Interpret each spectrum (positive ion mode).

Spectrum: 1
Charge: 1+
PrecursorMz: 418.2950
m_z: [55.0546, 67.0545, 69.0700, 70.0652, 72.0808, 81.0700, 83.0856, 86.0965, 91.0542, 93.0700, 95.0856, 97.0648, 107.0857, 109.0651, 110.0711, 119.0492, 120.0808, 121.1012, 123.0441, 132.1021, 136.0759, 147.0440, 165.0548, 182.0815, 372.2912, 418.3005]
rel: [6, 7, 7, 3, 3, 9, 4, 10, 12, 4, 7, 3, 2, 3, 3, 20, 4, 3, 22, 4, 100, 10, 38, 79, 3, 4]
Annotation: C25H40NO4+; most likely C25H39NO4 as [M+H]+. No structure assigned. Estimated probability 0.96. RT 184 s.
Assigned peaks: 55.0546 = C4H7+ | 67.0545 = C5H7+ | 69.0700 = C5H9+ | 81.0700 = C6H9+ | 86.0965 = C5H12N+ | 91.0542 = C7H7+ | 93.0700 = C7H9+ | 95.0856 = C7H11+ | 119.0492 = C8H7O+ | 123.0441 = C7H7O2+ | 132.1021 = C6H14NO2+ | 136.0759 = C8H10NO+ | 147.0440 = C9H7O2+ | 165.0548 = C9H9O3+ | 182.0815 = C9H12NO3+ | 418.3005 = C25H40NO4+ (precursor)

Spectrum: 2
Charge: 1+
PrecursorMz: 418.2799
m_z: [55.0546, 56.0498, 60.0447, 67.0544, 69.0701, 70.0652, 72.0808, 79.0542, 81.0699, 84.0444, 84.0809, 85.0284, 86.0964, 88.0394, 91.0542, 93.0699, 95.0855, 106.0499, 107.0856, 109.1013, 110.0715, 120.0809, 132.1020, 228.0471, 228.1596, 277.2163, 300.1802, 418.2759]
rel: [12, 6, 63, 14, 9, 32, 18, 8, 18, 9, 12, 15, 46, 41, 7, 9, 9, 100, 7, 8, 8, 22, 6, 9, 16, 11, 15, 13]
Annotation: Ion formula C21H40NO7+; adduct and structure open. Another ion of the same compound would help confirm this. Estimated probability 0.95. RT 152 s.
Assigned peaks: 55.0546 = C4H7+ | 56.0498 = C3H6N+ | 60.0447 = C2H6NO+ | 67.0544 = C5H7+ | 69.0701 = C5H9+ | 70.0652 = C4H8N+ | 72.0808 = C4H10N+ | 79.0542 = C6H7+ | 81.0699 = C6H9+ | 84.0444 = C4H6NO+ | 84.0809 = C5H10N+ | 85.0284 = C4H5O2+ | 86.0964 = C5H12N+ | 88.0394 = C3H6NO2+ | 91.0542 = C7H7+ | 93.0699 = C7H9+ | 95.0855 = C7H11+ | 106.0499 = C3H8NO3+ | 107.0856 = C8H11+ | 109.1013 = C8H13+ | 120.0809 = C8H10N+ | 132.1020 = C6H14NO2+ | 228.1596 = C12H22NO3+ | 277.2163 = C18H29O2+ | 300.1802 = C15H26NO5+ | 418.2759 = C21H40NO7+ (precursor)

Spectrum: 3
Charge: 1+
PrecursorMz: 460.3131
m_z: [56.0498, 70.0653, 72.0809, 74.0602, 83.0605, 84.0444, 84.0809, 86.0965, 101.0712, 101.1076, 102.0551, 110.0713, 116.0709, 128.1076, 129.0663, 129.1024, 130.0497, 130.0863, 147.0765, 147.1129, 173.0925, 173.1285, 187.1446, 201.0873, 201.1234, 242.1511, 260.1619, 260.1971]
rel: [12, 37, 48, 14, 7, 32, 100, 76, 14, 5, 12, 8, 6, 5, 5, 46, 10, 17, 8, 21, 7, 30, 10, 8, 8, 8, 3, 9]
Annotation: C21H42N5O6+; most likely C21H41N5O6 as [M+H]+. No structure assigned. Likely class: Polypeptides. Estimated probability 0.97. RT 62 s.
Assigned peaks: 56.0498 = C3H6N+ | 70.0653 = C4H8N+ | 72.0809 = C4H10N+ | 74.0602 = C3H8NO+ | 83.0605 = C4H7N2+ | 84.0444 = C4H6NO+ | 84.0809 = C5H10N+ | 86.0965 = C5H12N+ | 101.0712 = C4H9N2O+ | 101.1076 = C5H13N2+ | 102.0551 = C4H8NO2+ | 110.0713 = C5H8N3+ | 116.0709 = C5H10NO2+ | 128.1076 = C7H14NO+ | 129.0663 = C5H9N2O2+ | 129.1024 = C6H13N2O+ | 130.0497 = C5H8NO3+ | 130.0863 = C6H12NO2+ | 147.0765 = C5H11N2O3+ | 147.1129 = C6H15N2O2+ | 173.0925 = C7H13N2O3+ | 173.1285 = C8H17N2O2+ | 187.1446 = C9H19N2O2+ | 201.0873 = C8H13N2O4+ | 201.1234 = C9H17N2O3+ | 260.1971 = C12H26N3O3+

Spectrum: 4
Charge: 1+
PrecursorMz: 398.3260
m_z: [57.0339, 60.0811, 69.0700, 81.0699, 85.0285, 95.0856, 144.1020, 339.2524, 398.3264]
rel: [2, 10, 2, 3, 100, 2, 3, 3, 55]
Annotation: Ion formula C23H44NO4+; adduct and structure open. Estimated probability 1.00. RT 173 s.
Assigned peaks: 60.0811 = C3H10N+ | 85.0285 = C4H5O2+ | 398.3264 = C23H44NO4+ (precursor)

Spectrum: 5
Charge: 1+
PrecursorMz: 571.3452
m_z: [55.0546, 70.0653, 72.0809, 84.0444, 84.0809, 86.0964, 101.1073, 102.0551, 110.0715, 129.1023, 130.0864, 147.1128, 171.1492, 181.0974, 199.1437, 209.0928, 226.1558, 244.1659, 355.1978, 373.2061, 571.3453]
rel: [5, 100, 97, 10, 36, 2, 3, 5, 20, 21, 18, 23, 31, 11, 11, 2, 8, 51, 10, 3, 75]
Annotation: C26H47N6O8+; most likely C26H46N6O8 as [M+H]+. No structure assigned. Estimated probability 0.97. RT 62 s.
Assigned peaks: 55.0546 = C4H7+ | 70.0653 = C4H8N+ | 72.0809 = C4H10N+ | 84.0444 = C4H6NO+ | 84.0809 = C5H10N+ | 102.0551 = C4H8NO2+ | 110.0715 = C5H8N3+ | 129.1023 = C6H13N2O+ | 130.0864 = C6H12NO2+ | 147.1128 = C6H15N2O2+ | 171.1492 = C9H19N2O+ | 181.0974 = C9H13N2O2+ | 199.1437 = C10H19N2O2+ | 226.1558 = C11H20N3O2+ | 244.1659 = C11H22N3O3+ | 355.1978 = C16H27N4O5+ | 571.3453 = C26H47N6O8+ (precursor)
Candidates for C26H46N6O8 [M+H]+, with the chance of each: CC(C)C(N)C(=O)NC(C(=O)NC(CCC(=O)O)C(=O)N1CCCC1C(=O)NC(CCCCN)C(=O)O)C(C)C (in silico) (0.20) | not listed (0.80)

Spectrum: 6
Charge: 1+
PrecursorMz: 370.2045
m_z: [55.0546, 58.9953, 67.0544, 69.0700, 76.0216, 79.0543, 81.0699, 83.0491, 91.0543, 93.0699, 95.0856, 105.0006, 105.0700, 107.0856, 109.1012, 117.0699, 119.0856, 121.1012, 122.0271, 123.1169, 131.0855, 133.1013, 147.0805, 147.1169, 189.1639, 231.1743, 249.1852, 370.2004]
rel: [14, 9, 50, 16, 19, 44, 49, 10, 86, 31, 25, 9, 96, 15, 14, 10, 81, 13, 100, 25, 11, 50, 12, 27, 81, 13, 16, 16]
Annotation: C19H32NO4S+; most likely C19H31NO4S as [M+H]+. No structure assigned. Estimated probability 0.92. RT 163 s.
Assigned peaks: 55.0546 = C4H7+ | 58.9953 = C2H3S+ | 67.0544 = C5H7+ | 69.0700 = C5H9+ | 76.0216 = C2H6NS+ | 79.0543 = C6H7+ | 81.0699 = C6H9+ | 83.0491 = C5H7O+ | 91.0543 = C7H7+ | 93.0699 = C7H9+ | 95.0856 = C7H11+ | 105.0006 = C3H5O2S+ | 105.0700 = C8H9+ | 107.0856 = C8H11+ | 109.1012 = C8H13+ | 117.0699 = C9H9+ | 119.0856 = C9H11+ | 121.1012 = C9H13+ | 122.0271 = C3H8NO2S+ | 123.1169 = C9H15+ | 131.0855 = C10H11+ | 133.1013 = C10H13+ | 147.0805 = C10H11O+ | 147.1169 = C11H15+ | 189.1639 = C14H21+ | 231.1743 = C16H23O+ | 249.1852 = C16H25O2+
Candidates for C19H31NO4S [M+H]+, with the chance of each: CCCCCCCC=CC=CC=CC(CC(=O)O)SCC(N)C(=O)O (in silico) (0.14) | not listed (0.86)

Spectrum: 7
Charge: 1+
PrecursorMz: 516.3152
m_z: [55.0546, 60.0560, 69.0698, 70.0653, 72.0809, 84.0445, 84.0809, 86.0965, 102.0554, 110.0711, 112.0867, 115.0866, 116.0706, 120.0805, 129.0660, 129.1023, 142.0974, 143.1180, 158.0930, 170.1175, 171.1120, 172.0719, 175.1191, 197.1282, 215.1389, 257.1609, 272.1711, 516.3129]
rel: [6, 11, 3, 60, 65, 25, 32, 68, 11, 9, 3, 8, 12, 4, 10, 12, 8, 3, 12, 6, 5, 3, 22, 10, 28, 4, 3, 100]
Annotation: C22H42N7O7+; most likely C22H41N7O7 as [M+H]+. No structure assigned. Likely class: Polypeptides. Estimated probability 0.98. RT 74 s.
Assigned peaks: 55.0546 = C4H7+ | 69.0698 = C5H9+ | 70.0653 = C4H8N+ | 72.0809 = C4H10N+ | 84.0445 = C4H6NO+ | 84.0809 = C5H10N+ | 86.0965 = C5H12N+ | 102.0554 = C4H8NO2+ | 110.0711 = C5H8N3+ | 112.0867 = C5H10N3+ | 115.0866 = C5H11N2O+ | 116.0706 = C5H10NO2+ | 120.0805 = C8H10N+ | 129.0660 = C5H9N2O2+ | 129.1023 = C6H13N2O+ | 142.0974 = C6H12N3O+ | 143.1180 = C7H15N2O+ | 158.0930 = C6H12N3O2+ | 170.1175 = C9H16NO2+ | 171.1120 = C8H15N2O2+ | 172.0719 = C6H10N3O3+ | 175.1191 = C6H15N4O2+ | 197.1282 = C10H17N2O2+ | 215.1389 = C10H19N2O3+ | 257.1609 = C11H21N4O3+ | 272.1711 = C11H22N5O3+ | 516.3129 = C22H42N7O7+ (precursor)
Candidates for C22H41N7O7 [M+H]+, with the chance of each: CCC(C)C(NC(=O)C(N)CCC(=O)O)C(=O)NC(C(=O)NC(CCCNC(=N)N)C(=O)O)C(C)C (in silico) (0.09) | CC(C)CC(NC(=O)C(N)CCC(=O)O)C(=O)NC(C(=O)NC(CCCNC(=N)N)C(=O)O)C(C)C (in silico) (0.03) | not listed (0.88)

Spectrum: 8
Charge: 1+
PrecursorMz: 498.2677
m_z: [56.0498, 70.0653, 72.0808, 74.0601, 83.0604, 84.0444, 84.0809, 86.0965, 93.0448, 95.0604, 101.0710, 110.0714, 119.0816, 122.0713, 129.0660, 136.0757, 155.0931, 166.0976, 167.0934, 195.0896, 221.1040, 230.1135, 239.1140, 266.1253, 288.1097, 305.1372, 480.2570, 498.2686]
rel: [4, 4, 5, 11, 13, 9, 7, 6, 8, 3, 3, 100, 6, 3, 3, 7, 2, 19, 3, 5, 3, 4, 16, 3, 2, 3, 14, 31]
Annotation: C21H36N7O7+; most likely C21H35N7O7 as [M+H]+. No structure assigned. Likely class: Polypeptides. Estimated probability 0.99. RT 55 s.
Assigned peaks: 56.0498 = C3H6N+ | 70.0653 = C4H8N+ | 72.0808 = C4H10N+ | 74.0601 = C3H8NO+ | 83.0604 = C4H7N2+ | 84.0444 = C4H6NO+ | 84.0809 = C5H10N+ | 86.0965 = C5H12N+ | 93.0448 = C5H5N2+ | 110.0714 = C5H8N3+ | 119.0816 = C4H11N2O2+ | 136.0757 = C8H10NO+ | 166.0976 = C8H12N3O+ | 480.2570 = C21H34N7O6+ | 498.2686 = C21H36N7O7+ (precursor)
Candidates for C21H35N7O7 [M+H]+, with the chance of each: CC(C)CC(NC(=O)C(CCC(N)=O)NC(=O)C(NC(=O)C(N)Cc1cnc[nH]1)C(C)O)C(=O)O (in silico) (0.09) | CCC(C)C(NC(=O)C(CCC(N)=O)NC(=O)C(NC(=O)C(N)Cc1cnc[nH]1)C(C)O)C(=O)O (in silico) (0.07) | not listed (0.84)

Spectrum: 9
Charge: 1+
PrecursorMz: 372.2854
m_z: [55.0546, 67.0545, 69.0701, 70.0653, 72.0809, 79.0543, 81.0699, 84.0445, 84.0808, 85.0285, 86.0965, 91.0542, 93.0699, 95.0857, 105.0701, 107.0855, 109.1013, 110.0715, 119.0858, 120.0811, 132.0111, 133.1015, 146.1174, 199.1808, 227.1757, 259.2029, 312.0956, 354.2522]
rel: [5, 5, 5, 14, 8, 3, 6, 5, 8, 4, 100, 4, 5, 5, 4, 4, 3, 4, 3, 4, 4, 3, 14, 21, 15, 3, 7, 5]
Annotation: C19H38N3O4+; most likely C19H37N3O4 as [M+H]+. No structure assigned. Estimated probability 0.96. RT 153 s.
Assigned peaks: 55.0546 = C4H7+ | 67.0545 = C5H7+ | 69.0701 = C5H9+ | 70.0653 = C4H8N+ | 72.0809 = C4H10N+ | 81.0699 = C6H9+ | 84.0445 = C4H6NO+ | 84.0808 = C5H10N+ | 85.0285 = C4H5O2+ | 86.0965 = C5H12N+ | 91.0542 = C7H7+ | 93.0699 = C7H9+ | 95.0857 = C7H11+ | 105.0701 = C8H9+ | 110.0715 = C5H8N3+ | 146.1174 = C7H16NO2+ | 199.1808 = C11H23N2O+ | 227.1757 = C12H23N2O2+

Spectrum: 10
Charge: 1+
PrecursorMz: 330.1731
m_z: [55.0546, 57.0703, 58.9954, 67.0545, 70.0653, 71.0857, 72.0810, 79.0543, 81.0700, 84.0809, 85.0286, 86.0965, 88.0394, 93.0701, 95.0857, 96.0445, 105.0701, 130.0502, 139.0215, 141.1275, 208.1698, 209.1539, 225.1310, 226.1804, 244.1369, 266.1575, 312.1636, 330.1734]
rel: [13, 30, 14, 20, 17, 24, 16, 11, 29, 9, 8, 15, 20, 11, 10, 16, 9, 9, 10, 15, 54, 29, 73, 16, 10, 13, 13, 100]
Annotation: Ion formula C16H28NO4S+; adduct and structure open. Estimated probability 0.92. RT 159 s.
Assigned peaks: 55.0546 = C4H7+ | 57.0703 = C4H9+ | 58.9954 = C2H3S+ | 67.0545 = C5H7+ | 70.0653 = C4H8N+ | 71.0857 = C5H11+ | 72.0810 = C4H10N+ | 79.0543 = C6H7+ | 81.0700 = C6H9+ | 84.0809 = C5H10N+ | 85.0286 = C4H5O2+ | 86.0965 = C5H12N+ | 88.0394 = C3H6NO2+ | 93.0701 = C7H9+ | 95.0857 = C7H11+ | 96.0445 = C5H6NO+ | 105.0701 = C8H9+ | 130.0502 = C5H8NO3+ | 139.0215 = C7H7OS+ | 141.1275 = C9H17O+ | 208.1698 = C13H22NO+ | 209.1539 = C13H21O2+ | 225.1310 = C13H21OS+ | 226.1804 = C13H24NO2+ | 244.1369 = C12H22NO2S+ | 266.1575 = C15H24NOS+ | 312.1636 = C16H26NO3S+ | 330.1734 = C16H28NO4S+ (precursor)

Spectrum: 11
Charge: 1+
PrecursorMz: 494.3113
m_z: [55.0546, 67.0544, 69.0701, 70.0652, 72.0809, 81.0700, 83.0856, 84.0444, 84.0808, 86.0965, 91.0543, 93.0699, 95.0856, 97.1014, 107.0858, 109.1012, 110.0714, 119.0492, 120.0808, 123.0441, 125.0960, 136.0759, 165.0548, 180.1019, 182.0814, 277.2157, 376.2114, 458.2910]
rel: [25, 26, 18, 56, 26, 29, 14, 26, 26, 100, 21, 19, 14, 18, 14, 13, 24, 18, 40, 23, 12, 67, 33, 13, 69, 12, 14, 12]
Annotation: C27H44NO7+; most likely C27H43NO7 as [M+H]+. No structure assigned. Likely class: Carboxylic acids and derivatives. Estimated probability 0.93. RT 156 s.
Assigned peaks: 55.0546 = C4H7+ | 67.0544 = C5H7+ | 69.0701 = C5H9+ | 70.0652 = C4H8N+ | 72.0809 = C4H10N+ | 81.0700 = C6H9+ | 83.0856 = C6H11+ | 84.0444 = C4H6NO+ | 84.0808 = C5H10N+ | 86.0965 = C5H12N+ | 91.0543 = C7H7+ | 93.0699 = C7H9+ | 95.0856 = C7H11+ | 97.1014 = C7H13+ | 107.0858 = C8H11+ | 109.1012 = C8H13+ | 119.0492 = C8H7O+ | 120.0808 = C8H10N+ | 123.0441 = C7H7O2+ | 125.0960 = C8H13O+ | 136.0759 = C8H10NO+ | 165.0548 = C9H9O3+ | 180.1019 = C10H14NO2+ | 182.0814 = C9H12NO3+ | 277.2157 = C18H29O2+ | 376.2114 = C21H30NO5+ | 458.2910 = C27H40NO5+

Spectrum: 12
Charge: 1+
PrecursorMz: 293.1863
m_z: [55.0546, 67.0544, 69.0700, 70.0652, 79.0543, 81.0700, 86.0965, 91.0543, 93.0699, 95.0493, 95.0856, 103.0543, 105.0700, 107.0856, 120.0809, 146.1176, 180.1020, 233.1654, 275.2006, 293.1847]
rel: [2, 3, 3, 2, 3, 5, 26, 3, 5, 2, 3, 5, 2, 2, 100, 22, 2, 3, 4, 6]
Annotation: C16H25N2O3+; most likely C16H24N2O3 as [M+H]+. No structure assigned. Likely class: Carboxylic acids and derivatives. Estimated probability 0.97. RT 147 s.
Assigned peaks: 81.0700 = C6H9+ | 86.0965 = C5H12N+ | 93.0699 = C7H9+ | 103.0543 = C8H7+ | 120.0809 = C8H10N+ | 146.1176 = C7H16NO2+ | 293.1847 = C16H25N2O3+ (precursor)
Candidates for C16H24N2O3 [M+H]+, with the chance of each: COC(=O)C(CC(C)C)NC(=O)C(N)Cc1ccccc1 (0.46) | COC(=O)C(Cc1ccccc1)NC(=O)C(N)CC(C)C (0.07) | CCC(C)C(NC(=O)C(N)Cc1ccccc1)C(=O)OC (in silico) (0.03) | not listed (0.44)

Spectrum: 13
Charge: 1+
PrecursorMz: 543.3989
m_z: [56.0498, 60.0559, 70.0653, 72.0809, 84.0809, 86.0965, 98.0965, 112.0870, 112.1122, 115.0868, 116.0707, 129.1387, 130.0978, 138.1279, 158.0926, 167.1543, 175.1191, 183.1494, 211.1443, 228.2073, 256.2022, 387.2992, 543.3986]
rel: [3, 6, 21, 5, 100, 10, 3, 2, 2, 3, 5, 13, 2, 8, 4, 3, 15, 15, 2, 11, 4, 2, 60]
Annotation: Ion formula C25H51N8O5+; adduct and structure open. Estimated probability 0.93. RT 35 s.
Assigned peaks: 70.0653 = C4H8N+ | 72.0809 = C4H10N+ | 84.0809 = C5H10N+ | 86.0965 = C5H12N+ | 116.0707 = C5H10NO2+ | 129.1387 = C7H17N2+ | 138.1279 = C9H16N+ | 158.0926 = C6H12N3O2+ | 175.1191 = C6H15N4O2+ | 183.1494 = C10H19N2O+ | 228.2073 = C12H26N3O+ | 256.2022 = C13H26N3O2+ | 543.3986 = C25H51N8O5+ (precursor)

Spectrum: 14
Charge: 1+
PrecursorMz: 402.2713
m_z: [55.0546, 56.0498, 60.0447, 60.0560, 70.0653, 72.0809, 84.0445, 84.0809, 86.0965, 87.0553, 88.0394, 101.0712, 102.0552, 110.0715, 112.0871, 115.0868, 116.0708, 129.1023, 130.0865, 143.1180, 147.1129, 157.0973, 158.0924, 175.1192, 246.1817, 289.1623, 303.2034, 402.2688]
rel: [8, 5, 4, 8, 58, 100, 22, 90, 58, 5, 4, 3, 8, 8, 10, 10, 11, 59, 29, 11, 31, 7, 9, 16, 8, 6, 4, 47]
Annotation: C18H36N5O5+; most likely C18H35N5O5 as [M+H]+. No structure assigned. Estimated probability 0.97. RT 33 s.
Assigned peaks: 55.0546 = C4H7+ | 56.0498 = C3H6N+ | 70.0653 = C4H8N+ | 72.0809 = C4H10N+ | 84.0445 = C4H6NO+ | 84.0809 = C5H10N+ | 86.0965 = C5H12N+ | 87.0553 = C3H7N2O+ | 88.0394 = C3H6NO2+ | 102.0552 = C4H8NO2+ | 110.0715 = C5H8N3+ | 112.0871 = C5H10N3+ | 115.0868 = C5H11N2O+ | 116.0708 = C5H10NO2+ | 129.1023 = C6H13N2O+ | 130.0865 = C6H12NO2+ | 143.1180 = C7H15N2O+ | 147.1129 = C6H15N2O2+ | 157.0973 = C7H13N2O2+ | 158.0924 = C6H12N3O2+ | 175.1192 = C6H15N4O2+ | 246.1817 = C11H24N3O3+ | 402.2688 = C18H36N5O5+ (precursor)

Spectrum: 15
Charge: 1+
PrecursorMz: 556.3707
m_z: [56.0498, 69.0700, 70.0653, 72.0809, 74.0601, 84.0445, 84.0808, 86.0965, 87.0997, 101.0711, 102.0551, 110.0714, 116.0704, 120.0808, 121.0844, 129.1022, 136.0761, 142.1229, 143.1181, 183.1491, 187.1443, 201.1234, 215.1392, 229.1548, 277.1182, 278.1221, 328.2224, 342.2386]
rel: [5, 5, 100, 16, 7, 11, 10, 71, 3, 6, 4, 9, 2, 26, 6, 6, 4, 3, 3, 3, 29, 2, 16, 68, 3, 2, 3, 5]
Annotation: C27H50N5O7+; most likely C27H49N5O7 as [M+H]+. No structure assigned. Likely class: Polypeptides. Estimated probability 0.97. RT 147 s.
Assigned peaks: 56.0498 = C3H6N+ | 69.0700 = C5H9+ | 70.0653 = C4H8N+ | 72.0809 = C4H10N+ | 74.0601 = C3H8NO+ | 84.0445 = C4H6NO+ | 84.0808 = C5H10N+ | 86.0965 = C5H12N+ | 101.0711 = C4H9N2O+ | 102.0551 = C4H8NO2+ | 110.0714 = C5H8N3+ | 120.0808 = C8H10N+ | 129.1022 = C6H13N2O+ | 136.0761 = C8H10NO+ | 187.1443 = C9H19N2O2+ | 215.1392 = C10H19N2O3+ | 229.1548 = C11H21N2O3+ | 342.2386 = C17H32N3O4+

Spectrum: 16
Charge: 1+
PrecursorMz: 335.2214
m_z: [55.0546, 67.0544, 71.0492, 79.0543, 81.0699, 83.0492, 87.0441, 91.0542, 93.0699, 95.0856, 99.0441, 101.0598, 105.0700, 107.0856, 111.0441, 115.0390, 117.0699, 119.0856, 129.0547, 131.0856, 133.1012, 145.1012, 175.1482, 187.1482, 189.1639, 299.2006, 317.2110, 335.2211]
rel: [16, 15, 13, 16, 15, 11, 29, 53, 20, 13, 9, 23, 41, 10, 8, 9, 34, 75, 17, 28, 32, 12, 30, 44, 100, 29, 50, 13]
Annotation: Ion formula C20H31O4+; adduct and structure open. Estimated probability 1.00. RT 154 s.
Assigned peaks: 55.0546 = C4H7+ | 67.0544 = C5H7+ | 71.0492 = C4H7O+ | 79.0543 = C6H7+ | 81.0699 = C6H9+ | 83.0492 = C5H7O+ | 87.0441 = C4H7O2+ | 91.0542 = C7H7+ | 93.0699 = C7H9+ | 95.0856 = C7H11+ | 99.0441 = C5H7O2+ | 101.0598 = C5H9O2+ | 105.0700 = C8H9+ | 107.0856 = C8H11+ | 111.0441 = C6H7O2+ | 115.0390 = C5H7O3+ | 117.0699 = C9H9+ | 119.0856 = C9H11+ | 129.0547 = C6H9O3+ | 131.0856 = C10H11+ | 133.1012 = C10H13+ | 145.1012 = C11H13+ | 175.1482 = C13H19+ | 187.1482 = C14H19+ | 189.1639 = C14H21+ | 299.2006 = C20H27O2+ | 317.2110 = C20H29O3+ | 335.2211 = C20H31O4+ (precursor)

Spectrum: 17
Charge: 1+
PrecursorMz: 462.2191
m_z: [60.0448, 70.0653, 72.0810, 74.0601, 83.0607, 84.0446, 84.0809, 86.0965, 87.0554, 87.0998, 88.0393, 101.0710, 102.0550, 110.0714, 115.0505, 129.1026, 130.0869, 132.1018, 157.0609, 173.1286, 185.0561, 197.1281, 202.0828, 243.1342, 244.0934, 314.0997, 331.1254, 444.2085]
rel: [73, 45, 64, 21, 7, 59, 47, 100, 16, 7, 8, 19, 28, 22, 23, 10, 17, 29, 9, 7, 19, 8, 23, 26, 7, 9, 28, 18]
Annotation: C18H32N5O9+; most likely C18H31N5O9 as [M+H]+. No structure assigned. Estimated probability 0.98. RT 113 s.
Assigned peaks: 60.0448 = C2H6NO+ | 70.0653 = C4H8N+ | 72.0810 = C4H10N+ | 74.0601 = C3H8NO+ | 83.0607 = C4H7N2+ | 84.0446 = C4H6NO+ | 84.0809 = C5H10N+ | 86.0965 = C5H12N+ | 87.0554 = C3H7N2O+ | 88.0393 = C3H6NO2+ | 101.0710 = C4H9N2O+ | 102.0550 = C4H8NO2+ | 110.0714 = C5H8N3+ | 115.0505 = C4H7N2O2+ | 129.1026 = C6H13N2O+ | 130.0869 = C6H12NO2+ | 132.1018 = C6H14NO2+ | 157.0609 = C6H9N2O3+ | 173.1286 = C8H17N2O2+ | 185.0561 = C7H9N2O4+ | 197.1281 = C10H17N2O2+ | 202.0828 = C7H12N3O4+ | 243.1342 = C11H19N2O4+ | 244.0934 = C9H14N3O5+ | 331.1254 = C12H19N4O7+ | 444.2085 = C18H30N5O8+

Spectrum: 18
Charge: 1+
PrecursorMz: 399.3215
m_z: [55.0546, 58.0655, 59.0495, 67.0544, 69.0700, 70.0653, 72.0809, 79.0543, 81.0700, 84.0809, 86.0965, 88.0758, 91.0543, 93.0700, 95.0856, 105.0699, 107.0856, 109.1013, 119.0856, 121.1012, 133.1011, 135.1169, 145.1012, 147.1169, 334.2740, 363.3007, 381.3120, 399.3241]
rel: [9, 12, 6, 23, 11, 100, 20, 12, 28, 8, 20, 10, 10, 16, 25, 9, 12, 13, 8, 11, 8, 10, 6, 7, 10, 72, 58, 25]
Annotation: C22H43N2O4+; most likely C22H42N2O4 as [M+H]+. No structure assigned. Estimated probability 0.92. RT 157 s.
Assigned peaks: 55.0546 = C4H7+ | 58.0655 = C3H8N+ | 59.0495 = C3H7O+ | 67.0544 = C5H7+ | 69.0700 = C5H9+ | 70.0653 = C4H8N+ | 72.0809 = C4H10N+ | 79.0543 = C6H7+ | 81.0700 = C6H9+ | 84.0809 = C5H10N+ | 86.0965 = C5H12N+ | 88.0758 = C4H10NO+ | 91.0543 = C7H7+ | 93.0700 = C7H9+ | 95.0856 = C7H11+ | 105.0699 = C8H9+ | 107.0856 = C8H11+ | 109.1013 = C8H13+ | 119.0856 = C9H11+ | 121.1012 = C9H13+ | 133.1011 = C10H13+ | 135.1169 = C10H15+ | 145.1012 = C11H13+ | 147.1169 = C11H15+ | 334.2740 = C21H36NO2+ | 363.3007 = C22H39N2O2+ | 381.3120 = C22H41N2O3+ | 399.3241 = C22H43N2O4+ (precursor)

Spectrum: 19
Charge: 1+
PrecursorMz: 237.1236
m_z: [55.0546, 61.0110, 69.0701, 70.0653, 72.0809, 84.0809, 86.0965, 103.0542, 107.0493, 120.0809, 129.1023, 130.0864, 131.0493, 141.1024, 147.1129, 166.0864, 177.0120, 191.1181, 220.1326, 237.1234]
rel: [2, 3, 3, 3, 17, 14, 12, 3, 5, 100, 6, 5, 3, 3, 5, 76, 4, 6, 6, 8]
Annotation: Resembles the [M+H]+ spectrum of Glycyl-L-phenylalanine (NCC(=O)NC(Cc1ccccc1)C(=O)O, m/z 223.1077); the precursor differs by +CH2. Formula C12H16N2O3, [M+H]+. The scaffold is a hypothesis. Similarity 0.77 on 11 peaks. RT 76 s.
Assigned peaks: 55.0546 = C4H7+ | 69.0701 = C5H9+ | 70.0653 = C4H8N+ | 72.0809 = C4H10N+ | 84.0809 = C5H10N+ | 86.0965 = C5H12N+ | 103.0542 = C8H7+ | 107.0493 = C7H7O+ | 120.0809 = C8H10N+ | 129.1023 = C6H13N2O+ | 131.0493 = C9H7O+ | 166.0864 = C9H12NO2+ | 191.1181 = C11H15N2O+ | 237.1234 = C12H17N2O3+ (precursor)

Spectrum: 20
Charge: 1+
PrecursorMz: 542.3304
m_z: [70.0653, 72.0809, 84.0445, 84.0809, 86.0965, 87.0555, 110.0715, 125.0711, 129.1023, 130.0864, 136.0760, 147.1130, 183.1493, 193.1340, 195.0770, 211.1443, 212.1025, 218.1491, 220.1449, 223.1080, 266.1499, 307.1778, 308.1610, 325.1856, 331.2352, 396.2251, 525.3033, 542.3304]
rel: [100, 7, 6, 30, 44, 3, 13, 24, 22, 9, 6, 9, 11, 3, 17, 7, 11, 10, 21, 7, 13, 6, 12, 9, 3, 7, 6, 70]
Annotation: C24H44N7O7+; most likely C24H43N7O7 as [M+H]+. No structure assigned. Likely class: Polypeptides. Estimated probability 0.97. RT 75 s.
Assigned peaks: 70.0653 = C4H8N+ | 72.0809 = C4H10N+ | 84.0445 = C4H6NO+ | 84.0809 = C5H10N+ | 86.0965 = C5H12N+ | 110.0715 = C5H8N3+ | 125.0711 = C6H9N2O+ | 129.1023 = C6H13N2O+ | 130.0864 = C6H12NO2+ | 136.0760 = C8H10NO+ | 147.1130 = C6H15N2O2+ | 183.1493 = C10H19N2O+ | 195.0770 = C9H11N2O3+ | 211.1443 = C11H19N2O2+ | 212.1025 = C9H14N3O3+ | 220.1449 = C12H18N3O+ | 223.1080 = C11H15N2O3+ | 266.1499 = C13H20N3O3+ | 307.1778 = C15H23N4O3+ | 308.1610 = C15H22N3O4+ | 396.2251 = C18H30N5O5+ | 525.3033 = C24H41N6O7+ | 542.3304 = C24H44N7O7+ (precursor)
Candidates for C24H43N7O7 [M+H]+, with the chance of each: CC(C)CC(NC(=O)C1CCCN1C(=O)C(N)CC(N)=O)C(=O)NC(C)C(=O)NC(CCCCN)C(=O)O (in silico) (0.15) | not listed (0.85)

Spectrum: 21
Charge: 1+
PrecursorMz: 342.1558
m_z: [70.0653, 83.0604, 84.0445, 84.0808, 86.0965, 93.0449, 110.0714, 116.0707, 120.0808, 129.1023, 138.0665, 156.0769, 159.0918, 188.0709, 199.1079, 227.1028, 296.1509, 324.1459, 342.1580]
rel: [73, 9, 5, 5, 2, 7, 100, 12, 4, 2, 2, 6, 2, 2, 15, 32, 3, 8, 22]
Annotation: Ion formula C17H20N5O3+; adduct and structure open. Estimated probability 1.00. RT 42 s.
Assigned peaks: 70.0653 = C4H8N+ | 83.0604 = C4H7N2+ | 84.0445 = C4H6NO+ | 84.0808 = C5H10N+ | 93.0449 = C5H5N2+ | 110.0714 = C5H8N3+ | 116.0707 = C5H10NO2+ | 156.0769 = C6H10N3O2+ | 199.1079 = C9H15N2O3+ | 324.1459 = C17H18N5O2+ | 342.1580 = C17H20N5O3+ (precursor)

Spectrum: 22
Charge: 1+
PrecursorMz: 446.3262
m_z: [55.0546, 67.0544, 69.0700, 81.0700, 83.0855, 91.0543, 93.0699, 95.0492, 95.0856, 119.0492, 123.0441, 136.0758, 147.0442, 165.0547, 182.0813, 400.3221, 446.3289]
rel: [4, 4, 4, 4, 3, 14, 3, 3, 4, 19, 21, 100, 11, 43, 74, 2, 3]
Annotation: Ion formula C27H44NO4+; adduct and structure open. Likely class: Carboxylic acids and derivatives. Estimated probability 1.00. RT 189 s.
Assigned peaks: 67.0544 = C5H7+ | 69.0700 = C5H9+ | 81.0700 = C6H9+ | 91.0543 = C7H7+ | 119.0492 = C8H7O+ | 123.0441 = C7H7O2+ | 136.0758 = C8H10NO+ | 147.0442 = C9H7O2+ | 165.0547 = C9H9O3+ | 182.0813 = C9H12NO3+ | 446.3289 = C27H44NO4+ (precursor)

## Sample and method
Sample origin: Mus musculus
Acquired on: Q Exactive
Sample metadata: material: cecum tissue; health: healthy; treatment: uninfected control; method: reverse phase C8, positive ESI, Q Exactive Plus, ddMS2; time: 12 days post infection
Data set: Mice GIMap Large-Intestine Positive
